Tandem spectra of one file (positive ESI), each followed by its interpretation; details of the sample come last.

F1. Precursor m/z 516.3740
• 75.045;55 C3H7O2+
• 91.039;8 C3H7O3+
• 97.065;23 C6H9O+
• 99.081;28 C6H11O+
• 113.060;34 C6H9O2+
• 115.076;85 C6H11O2+
• 117.091;53 C6H13O2+
• 133.086;100 C6H13O3+
• 173.117;71 C9H17O3+
• 175.133;12 C9H19O3+
• 191.128;60 C9H19O4+
• 231.159;7 C12H23O4+
• 249.169;30 C12H25O5+
• 307.211;18
• 365.253;7
• 499.347;32 C24H51O10+ (loss of NH3)
What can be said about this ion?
Likely formula C24H50O10 ([M+NH4]+, ion C24H54NO10+). Retention time: 4.6 min.

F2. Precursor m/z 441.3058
• 75.045;75 C3H7O2+
• 91.040;10 C3H7O3+
• 97.065;27 C6H9O+
• 99.081;32 C6H11O+
• 113.060;35 C6H9O2+
• 115.076;89 C6H11O2+
• 117.091;44 C6H13O2+
• 133.086;100 C6H13O3+
• 173.117;64 C9H17O3+
• 175.133;7 C9H19O3+
• 191.128;46 C9H19O4+
• 249.169;16 C12H25O5+ (loss of C9H20O4)
• 307.211;6 C15H31O6+ (loss of C6H14O3)
• 441.306;7 precursor
What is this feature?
Likely formula C21H44O9 ([M+H]+, ion C21H45O9+). Retention time: 4.3 min.

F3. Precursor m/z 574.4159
• 75.045;59 C3H7O2+
• 91.039;6 C3H7O3+
• 97.065;22 C6H9O+
• 99.081;32 C6H11O+
• 101.096;5 C6H13O+
• 113.060;35 C6H9O2+
• 115.076;92 C6H11O2+
• 117.091;65 C6H13O2+
• 131.070;5 C6H11O3+
• 133.086;100 C6H13O3+
• 173.117;75 C9H17O3+
• 175.133;19 C9H19O3+
• 191.128;58 C9H19O4+
• 231.159;10 C12H23O4+
• 249.169;32 C12H25O5+
• 307.211;19 C15H31O6+
• 365.253;9
• 423.296;5
• 557.390;19 C27H57O11+ (loss of NH3)
What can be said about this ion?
Likely formula C27H56O11 ([M+NH4]+, ion C27H60NO11+). Retention time: 4.9 min.

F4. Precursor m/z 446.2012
• 87.045;100 C4H7O2+
• 89.060;22 C4H9O2+
• 131.070;10 C6H11O3+
• 133.086;21 C6H13O3+
• 149.023;33 C8H5O3+
• 193.050;5 C10H9O4+
• 281.101;6 C14H17O6+ (loss of C6H15NO4)
• 357.258;8
Which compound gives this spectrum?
Likely formula C20H28O10 ([M+NH4]+, ion C20H32NO10+). Retention time: 4.8 min.

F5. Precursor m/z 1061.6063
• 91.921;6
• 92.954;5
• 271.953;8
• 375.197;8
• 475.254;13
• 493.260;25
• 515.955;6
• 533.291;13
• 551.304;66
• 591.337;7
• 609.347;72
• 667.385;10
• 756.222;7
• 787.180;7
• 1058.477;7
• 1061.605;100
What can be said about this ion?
Unassigned. Retention time: 4.9 min.

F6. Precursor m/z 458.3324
• 75.045;58 C3H7O2+
• 91.039;7 C3H7O3+
• 97.065;21 C6H9O+
• 99.081;28 C6H11O+
• 113.060;36 C6H9O2+
• 115.076;79 C6H11O2+
• 117.091;41 C6H13O2+
• 131.070;5 C6H11O3+
• 133.086;100 C6H13O3+
• 173.117;67 C9H17O3+
• 175.133;8 C9H19O3+
• 191.128;64 C9H19O4+
• 231.159;5 C12H23O4+
• 249.169;28 C12H25O5+
• 307.211;14
• 365.253;4 C18H37O7+ (loss of C3H11NO2)
• 441.306;49 C21H45O9+ (loss of NH3)
What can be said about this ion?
Likely formula C21H44O9 ([M+NH4]+, ion C21H48NO9+). Class: Organooxygen compounds. Retention time: 4.3 min.

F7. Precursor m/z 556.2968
• 83.050;5 C5H7O+
• 111.044;25 C6H7O2+
• 129.055;5 C6H9O3+
• 155.070;93 C8H11O3+
• 173.081;49 C8H13O4+
• 199.096;6 C10H15O4+
• 217.107;100 C10H17O5+
• 261.133;28 C12H21O6+
• 323.170;4 C14H27O8+
• 389.180;9
• 409.278;7 C20H41O8+ (loss of C4H5NO5)
• 433.207;57
• 477.234;8 C22H37O11+ (loss of C2H9NO2)
What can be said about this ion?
Likely formula C24H42O13 ([M+NH4]+, ion C24H46NO13+). Retention time: 4.6 min.
Structure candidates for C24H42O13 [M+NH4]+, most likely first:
- O=C(CCCCC(=O)OCCOCCOC(=O)CCCCC(=O)OCCOCCO)OCCOCCO (in silico): 0.18
- not listed: 0.82

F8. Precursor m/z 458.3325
• 75.045;62 C3H7O2+
• 91.039;8 C3H7O3+
• 97.065;20 C6H9O+
• 99.081;29 C6H11O+
• 101.097;4 C6H13O+
• 113.060;29 C6H9O2+
• 115.076;74 C6H11O2+
• 117.091;44 C6H13O2+
• 131.070;4 C6H11O3+
• 133.086;100 C6H13O3+
• 173.117;61 C9H17O3+
• 175.133;9 C9H19O3+
• 191.128;55 C9H19O4+
• 231.159;5 C12H23O4+
• 249.169;31 C12H25O5+
• 307.211;16
• 365.252;5 C18H37O7+ (loss of C3H11NO2)
• 383.264;11 C18H39O8+ (loss of C3H9NO)
• 441.306;52 C21H45O9+ (loss of NH3)
Best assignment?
Likely formula C21H44O9 ([M+NH4]+, ion C21H48NO9+). Retention time: 4.5 min.

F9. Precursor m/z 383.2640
• 75.045;75 C3H7O2+
• 87.045;14 C4H7O2+
• 90.977;22
• 91.040;11 C3H7O3+
• 97.065;22 C6H9O+
• 99.081;32 C6H11O+
• 113.060;33 C6H9O2+
• 115.076;68 C6H11O2+
• 117.091;39 C6H13O2+
• 133.086;100 C6H13O3+
• 164.082;14
• 173.117;45 C9H17O3+
• 182.051;12
• 191.128;34 C9H19O4+ (loss of C9H20O4)
• 249.170;20 C12H25O5+ (loss of C6H14O3)
• 266.108;7
• 267.110;17
• 278.103;10
• 307.212;6 C15H31O6+ (loss of C3H8O2)
• 319.073;27
• 325.222;6 C15H33O7+ (loss of C3H6O)
• 383.269;20 precursor
Best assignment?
Likely formula C18H38O8 ([M+H]+, ion C18H39O8+). Retention time: 4.2 min.

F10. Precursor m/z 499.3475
• 75.045;73 C3H7O2+
• 85.065;4 C5H9O+
• 91.039;8 C3H7O3+
• 97.065;24 C6H9O+
• 99.081;30 C6H11O+
• 113.060;36 C6H9O2+
• 115.076;88 C6H11O2+
• 117.091;47 C6H13O2+
• 133.086;100 C6H13O3+
• 173.117;65 C9H17O3+
• 175.133;10 C9H19O3+
• 191.128;43 C9H19O4+
• 231.159;6 C12H23O4+
• 249.169;16 C12H25O5+
• 307.211;8 C15H31O6+ (loss of C9H20O4)
Identity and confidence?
Likely formula C24H50O10 ([M+H]+, ion C24H51O10+). Retention time: 4.8 min.

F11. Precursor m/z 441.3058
• 75.045;74 C3H7O2+
• 91.039;8 C3H7O3+
• 97.065;24 C6H9O+
• 99.081;31 C6H11O+
• 113.060;34 C6H9O2+
• 115.076;81 C6H11O2+
• 117.091;41 C6H13O2+
• 131.070;4 C6H11O3+
• 133.086;100 C6H13O3+
• 173.117;55 C9H17O3+
• 175.133;7 C9H19O3+
• 191.128;46 C9H19O4+
• 249.169;15 C12H25O5+ (loss of C9H20O4)
• 307.211;6 C15H31O6+ (loss of C6H14O3)
• 372.100;9
• 441.305;10 precursor
What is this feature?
Likely formula C21H44O9 ([M+H]+, ion C21H45O9+). Retention time: 4.4 min.

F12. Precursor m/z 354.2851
• 99.081;7 C6H11O+
• 115.076;10 C6H11O2+
• 117.091;100 C6H13O2+
• 175.133;41 C9H19O3+ (loss of C8H21NO3)
• 233.174;10
• 248.900;6
• 309.227;78 C15H33O6+ (loss of C2H7N)
Best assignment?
Likely formula C17H36O6 ([M+NH4]+, ion C17H40NO6+). Class: Organooxygen compounds. Retention time: 4.2 min.
Structure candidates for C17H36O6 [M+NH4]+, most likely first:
- CCOCC(C)OCC(C)OCC(C)OCC(C)OCC(C)O: 0.43
- CCOC(C)COC(C)COC(C)COC(C)COC(C)CO: 0.11
- CCOCCCOCCCOCCCOCCCOCCCO (in silico): 0.03
- not listed: 0.43

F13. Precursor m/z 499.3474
• 75.045;65 C3H7O2+
• 89.060;6 C4H9O2+
• 91.039;8 C3H7O3+
• 97.065;25 C6H9O+
• 99.081;37 C6H11O+
• 112.076;24
• 113.060;43 C6H9O2+
• 115.076;89 C6H11O2+
• 117.091;44 C6H13O2+
• 131.070;4 C6H11O3+
• 133.086;100 C6H13O3+
• 149.023;18 C8H5O3+
• 173.117;64 C9H17O3+
• 175.133;8 C9H19O3+
• 191.128;42 C9H19O4+
• 231.158;5
• 237.077;9
• 249.170;20 C12H25O5+
• 307.212;6 C15H31O6+ (loss of C9H20O4)
• 352.273;5
• 356.239;8
• 386.268;17
Best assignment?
Likely formula C24H50O10 ([M+H]+, ion C24H51O10+). Retention time: 4.9 min.

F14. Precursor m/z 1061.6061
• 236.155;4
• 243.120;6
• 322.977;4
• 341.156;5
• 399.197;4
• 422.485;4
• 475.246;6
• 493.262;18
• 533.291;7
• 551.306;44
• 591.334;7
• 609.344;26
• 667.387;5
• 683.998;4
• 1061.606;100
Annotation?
No confident match or formula. Retention time: 4.8 min.

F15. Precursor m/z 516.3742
• 75.045;65 C3H7O2+
• 91.039;8 C3H7O3+
• 97.065;24 C6H9O+
• 99.081;31 C6H11O+
• 101.096;5 C6H13O+
• 113.060;39 C6H9O2+
• 115.076;78 C6H11O2+
• 117.091;48 C6H13O2+
• 131.070;4 C6H11O3+
• 133.086;100 C6H13O3+
• 173.117;70 C9H17O3+
• 175.133;12 C9H19O3+
• 191.128;68 C9H19O4+
• 231.159;9 C12H23O4+
• 249.169;33 C12H25O5+
• 307.211;22
• 365.253;10
• 499.347;36 C24H51O10+ (loss of NH3)
What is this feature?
Likely formula C24H50O10 ([M+NH4]+, ion C24H54NO10+). Retention time: 4.8 min.

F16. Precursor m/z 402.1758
• 87.044;100 C4H7O2+
• 89.060;19 C4H9O2+
• 131.070;20 C6H11O3+
• 149.023;64 C8H5O3+
• 237.075;5 C12H13O5+ (loss of C6H15NO4)
• 279.086;7
Which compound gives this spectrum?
Likely formula C18H24O9 ([M+NH4]+, ion C18H28NO9+). Retention time: 4.7 min.
Structure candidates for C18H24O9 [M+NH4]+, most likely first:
- CC(=O)OCCOCCOC(=O)c1ccccc1C(=O)OCCOCCO (in silico): 0.20
- not listed: 0.80

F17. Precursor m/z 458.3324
• 75.045;65 C3H7O2+
• 91.039;8 C3H7O3+
• 97.065;19 C6H9O+
• 99.081;29 C6H11O+
• 113.060;32 C6H9O2+
• 115.076;79 C6H11O2+
• 117.091;42 C6H13O2+
• 131.070;4 C6H11O3+
• 133.086;100 C6H13O3+
• 173.117;61 C9H17O3+
• 175.133;8 C9H19O3+
• 191.128;58 C9H19O4+
• 231.159;6 C12H23O4+
• 249.169;26 C12H25O5+
• 307.211;16
• 365.254;6 C18H37O7+ (loss of C3H11NO2)
• 383.264;6 C18H39O8+ (loss of C3H9NO)
• 441.306;46 C21H45O9+ (loss of NH3)
What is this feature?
Likely formula C21H44O9 ([M+NH4]+, ion C21H48NO9+). Retention time: 4.4 min.

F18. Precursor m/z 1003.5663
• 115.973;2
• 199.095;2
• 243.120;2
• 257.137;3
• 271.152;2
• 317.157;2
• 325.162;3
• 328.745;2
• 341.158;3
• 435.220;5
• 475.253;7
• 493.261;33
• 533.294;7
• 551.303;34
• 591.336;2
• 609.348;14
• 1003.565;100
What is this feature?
Unknown. Retention time: 4.6 min.

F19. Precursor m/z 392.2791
• 87.044;6 C4H7O2+
• 91.055;4 C7H7+
• 105.070;8 C8H9+
• 119.086;8 C9H11+
• 133.065;6 C9H9O+
• 133.101;5 C10H13+
• 146.082;5 C6H12NO3+
• 147.080;31 C10H11O+
• 147.117;5 C11H15+
• 151.075;7 C9H11O2+
• 161.096;40 C11H13O+
• 165.091;5 C10H13O2+
• 175.112;78 C12H15O+
• 189.127;37 C13H17O+
• 203.143;9 C14H19O+ (loss of C9H19NO3)
• 245.190;17 C17H25O+ (loss of C6H13NO3)
• 332.257;3 C21H34NO2+ (loss of C2H4O2)
• 392.279;100 precursor
What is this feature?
The ion is best explained as C23H38NO4+. Retention time: 5.0 min.

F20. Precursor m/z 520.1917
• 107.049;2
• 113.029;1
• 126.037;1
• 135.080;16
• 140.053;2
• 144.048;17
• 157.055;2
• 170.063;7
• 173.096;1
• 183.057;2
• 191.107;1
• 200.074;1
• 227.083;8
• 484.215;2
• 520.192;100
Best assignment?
Unknown. Retention time: 4.9 min.

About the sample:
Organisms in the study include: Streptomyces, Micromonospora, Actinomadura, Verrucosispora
Instrument: Q Exactive
Study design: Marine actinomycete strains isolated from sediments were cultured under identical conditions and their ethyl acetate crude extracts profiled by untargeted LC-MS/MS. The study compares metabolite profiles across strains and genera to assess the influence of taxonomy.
Extract: ethyl acetate
Method: Q Exactive, C18, positive mode
Medium: medium A1
Strain: PTE-004
Time: 7 days
Material: bacterial culture crude extract
Study: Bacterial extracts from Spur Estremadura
